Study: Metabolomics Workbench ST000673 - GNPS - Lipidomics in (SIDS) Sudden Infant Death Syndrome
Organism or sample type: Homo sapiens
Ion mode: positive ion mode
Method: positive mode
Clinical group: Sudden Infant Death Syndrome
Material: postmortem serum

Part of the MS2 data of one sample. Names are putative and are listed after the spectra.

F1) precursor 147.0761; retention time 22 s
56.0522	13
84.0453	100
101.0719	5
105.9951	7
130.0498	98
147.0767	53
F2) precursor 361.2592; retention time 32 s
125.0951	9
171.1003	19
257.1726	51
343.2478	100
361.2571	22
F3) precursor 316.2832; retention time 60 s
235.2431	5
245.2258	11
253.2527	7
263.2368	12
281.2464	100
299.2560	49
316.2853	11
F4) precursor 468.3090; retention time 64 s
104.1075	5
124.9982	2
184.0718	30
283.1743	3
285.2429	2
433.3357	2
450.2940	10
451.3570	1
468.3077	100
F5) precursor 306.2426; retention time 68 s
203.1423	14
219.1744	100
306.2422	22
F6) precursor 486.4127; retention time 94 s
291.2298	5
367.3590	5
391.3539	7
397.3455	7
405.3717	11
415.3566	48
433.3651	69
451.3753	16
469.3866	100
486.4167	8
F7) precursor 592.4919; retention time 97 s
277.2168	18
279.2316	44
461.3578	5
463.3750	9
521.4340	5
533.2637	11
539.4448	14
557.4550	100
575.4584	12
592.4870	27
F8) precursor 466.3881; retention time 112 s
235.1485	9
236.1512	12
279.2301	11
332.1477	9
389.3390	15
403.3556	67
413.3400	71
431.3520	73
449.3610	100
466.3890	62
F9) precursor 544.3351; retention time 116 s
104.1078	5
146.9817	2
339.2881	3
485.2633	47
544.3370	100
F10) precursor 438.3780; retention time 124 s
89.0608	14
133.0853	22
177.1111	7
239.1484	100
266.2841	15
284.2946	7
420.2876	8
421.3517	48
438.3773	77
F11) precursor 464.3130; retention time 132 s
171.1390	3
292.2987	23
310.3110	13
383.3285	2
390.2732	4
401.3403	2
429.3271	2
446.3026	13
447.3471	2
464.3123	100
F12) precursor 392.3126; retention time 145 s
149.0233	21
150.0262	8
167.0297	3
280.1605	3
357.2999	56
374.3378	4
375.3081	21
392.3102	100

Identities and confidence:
F1 (147.0761): C5H10N2O3, seen as [M+H]+; assigned to Glutamine, NC(=O)CCC(N)C(=O)O.
Candidates for C5H10N2O3 [M+H]+, with the chance of each: Glutamine, NC(=O)CCC(N)C(=O)O, p=0.91 | other, p=0.09
Annotated peaks: m/z 147.0767 C5H11N2O3+ (precursor) | m/z 130.0498 C5H8NO3+ loss of NH3 | m/z 101.0719 C4H9N2O+ loss of CH2O2 | m/z 84.0453 C4H6NO+ loss of CH5NO2
F2 (361.2592): Ion C19H37O6+, likely [M+H]+ of C19H36O6; structure open.
Candidates for C19H36O6 [M+H]+, with the chance of each: bis(5-hydroxypentyl) nonanedioate, O=C(CCCCCCCC(=O)OCCCCCO)OCCCCCO, p=0.18 | other, p=0.82
Annotated peaks: m/z 361.2571 C19H37O6+ (precursor) | m/z 343.2478 C19H35O5+ loss of H2O | m/z 171.1003 C9H15O3+ loss of C10H22O3 | m/z 125.0951 C8H13O+
F3 (316.2832): Ion C18H38NO3+, likely [M+NH4]+ of C18H34O3; structure open. Likely class: Fatty Acyls.
Candidates for C18H34O3 [M+NH4]+, with the chance of each: 10-Oxooctadecanoic acid, CCCCCCCCC(=O)CCCCCCCCC(=O)O, p=0.19 | FA 18:1+1O, CCCCCCCCC1OC1CCCCCCCC(=O)O, p=0.13 | 9-Oxooctadecanoic acid, CCCCCCCCCC(=O)CCCCCCCC(=O)O, p=0.10 | 8-oxo-octadecanoic acid, CCCCCCCCCCC(=O)CCCCCCC(=O)O, p=0.03 | 12-Oxooctadecanoic acid, CCCCCCC(=O)CCCCCCCCCCC(=O)O, p=0.03 | other, p=0.52
Annotated peaks: m/z 316.2853 C18H38NO3+ (precursor) | m/z 299.2560 C18H35O3+ loss of NH3 | m/z 281.2464 C18H33O2+ loss of H2O + NH3 | m/z 263.2368 C18H31O+ loss of 2 H2O + NH3 | m/z 253.2527 C17H33O+ loss of CH5NO2 | m/z 245.2258 C18H29+ loss of H9NO3 | m/z 235.2431 C17H31+ loss of CH7NO3
F4 (468.3090): Level 3: LPC 14:0 | C22H46NO7P | [M+H]+.
Annotated peaks: m/z 468.3077 C22H47NO7P+ (precursor) | m/z 285.2429 C17H33O3+ loss of C5H14NO4P | m/z 184.0718 C9H12O4+• | m/z 104.1075 C5H14NO+
F5 (306.2426): Composition C19H32NO2+; not identified further.
Annotated peaks: m/z 306.2422 C19H32NO2+ (precursor) | m/z 219.1744 C15H23O+ loss of C4H9NO | m/z 203.1423 C14H19O+ loss of C5H13NO
F6 (486.4127): C28H56NO5+ fits the precursor and fragments; [M+NH4]+ of C28H52O5. Structure not assigned.
Annotated peaks: m/z 486.4167 C28H56NO5+ (precursor) | m/z 469.3866 C28H53O5+ loss of NH3 | m/z 451.3753 C28H51O4+ loss of H2O + NH3 | m/z 433.3651 C28H49O3+ loss of 2 H2O + NH3 | m/z 415.3566 C28H47O2+ loss of H9NO3 | m/z 405.3717 C27H49O2+ loss of CH7NO3 | m/z 397.3455 C28H45O+ loss of H11NO4 | m/z 367.3590 C24H47O2+ loss of C4H9NO3
F7 (592.4919): Ion C36H66NO5+, likely [M+NH4]+ of C36H62O5; structure open.
Candidates for C36H62O5 [M+NH4]+, with the chance of each: CCC=CCC=CCC(O)CCCCCCCCC(=O)OC(CC=CCC=CCC)CCCCCCCCC(=O)O, p=0.04 | CCC=CCCC(O)CC=CCCCCCCCC(=O)OC(CC=CCCCCCCCC(=O)O)CCC=CCC, p=0.03 | CCCCCC1OC1CC=CCCCCCCCC(=O)OCCCCCC=CCC=CCCCCCCCC(=O)O (in silico), p=0.03 | CCCCCC=CCC1OC1CCCCCCCC(=O)OC(=O)CCCCCCCC=CCC1OC1CCCCC (in silico), p=0.03 | other, p=0.87
Annotated peaks: m/z 592.4870 C36H66NO5+ (precursor) | m/z 557.4550 C36H61O4+ loss of H2O + NH3 | m/z 539.4448 C36H59O3+ loss of 2 H2O + NH3 | m/z 521.4340 C36H57O2+ loss of H9NO3 | m/z 463.3750 C29H51O4+ loss of C7H15NO | m/z 279.2316 C18H31O2+ | m/z 277.2168 C18H29O2+
F8 (466.3881): Composition C28H52NO4+; not identified further.
Annotated peaks: m/z 466.3890 C28H52NO4+ (precursor) | m/z 449.3610 C28H49O4+ loss of NH3 | m/z 431.3520 C28H47O3+ loss of H2O + NH3 | m/z 413.3400 C28H45O2+ loss of 2 H2O + NH3 | m/z 403.3556 C27H47O2+ loss of CH5NO2 | m/z 389.3390 C26H45O2+ loss of C2H7NO2 | m/z 279.2301 C18H31O2+ loss of C10H21NO2 | m/z 235.1485 C18H19+
F9 (544.3351): Ion C26H52NNaO7P+, likely [M+Na]+ of C26H52NO7P; structure open.
Annotated peaks: m/z 544.3370 C26H52NNaO7P+ (precursor) | m/z 485.2633 C23H43NaO7P+ loss of C3H9N | m/z 146.9817 C2H5NaO4P+ | m/z 104.1078 C5H14NO+
F10 (438.3780): Ion C23H52NO6+, likely [M+NH4]+ of C23H48O6; structure open.
Candidates for C23H48O6 [M+NH4]+, with the chance of each: 2-[2-[2-[2-(2-tridecoxyethoxy)ethoxy]ethoxy]ethoxy]ethanol, CCCCCCCCCCCCCOCCOCCOCCOCCOCCO, p=0.20 | CCCCCCCCCCCC(C)OCCOCCOCCOCCOCCO (in silico), p=0.08 | CC(C)CC(C)CCCC(C)CCOCCOCCOCCOCCOCCO, p=0.03 | other, p=0.69
Annotated peaks: m/z 438.3773 C23H52NO6+ (precursor) | m/z 421.3517 C23H49O6+ loss of NH3 | m/z 239.1484 C10H23O6+ loss of C13H29N
F11 (464.3130): Lipid LPE O-18:2 (C23H46NO6P, [M+H]+); chains and positions are not fixed.
Annotated peaks: m/z 464.3123 C23H47NO6P+ (precursor) | m/z 446.3026 C23H45NO5P+ loss of H2O | m/z 310.3110 C20H40NO+ loss of C3H7O5P | m/z 292.2987 C20H38N+ loss of C3H9O6P | m/z 171.1390 C10H19O2+
F12 (392.3126): Composition C22H43NNaO3+; not identified further. This ion alone may not settle the call.
